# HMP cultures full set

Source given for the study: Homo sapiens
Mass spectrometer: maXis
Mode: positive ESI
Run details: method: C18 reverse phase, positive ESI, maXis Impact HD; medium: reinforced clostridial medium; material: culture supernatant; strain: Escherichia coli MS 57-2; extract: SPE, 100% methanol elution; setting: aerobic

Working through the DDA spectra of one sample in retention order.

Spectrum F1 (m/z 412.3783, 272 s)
strong (>30%): 412.379 [C25H50NO3+ (precursor)]
medium (5-30%): 313.288 [C23H37+ (loss of C2H13NO3)] 312.289 [C19H38NO2+] 272.257 [C16H34NO2+] 255.230 [C16H31O2+] 81.071
weak (<5%): 396.190 394.368 [C25H48NO2+ (loss of H2O)] 372.888 368.887 357.314 332.861 331.079 325.828 319.137 305.077 285.066 273.262 255.199 250.873 249.085 237.104 233.024 208.884 131.090 124.121 102.092 [C5H12NO+] 74.927
Which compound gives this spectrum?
Ion formula C25H50NO3+; adduct and structure open. (p = 0.96)

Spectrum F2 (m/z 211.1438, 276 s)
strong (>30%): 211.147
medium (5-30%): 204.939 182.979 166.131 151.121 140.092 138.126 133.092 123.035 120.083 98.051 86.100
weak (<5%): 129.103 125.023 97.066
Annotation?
No annotation.

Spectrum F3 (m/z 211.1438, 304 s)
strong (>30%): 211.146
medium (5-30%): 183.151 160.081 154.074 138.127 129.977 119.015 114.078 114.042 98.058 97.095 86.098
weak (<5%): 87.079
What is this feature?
Unknown.
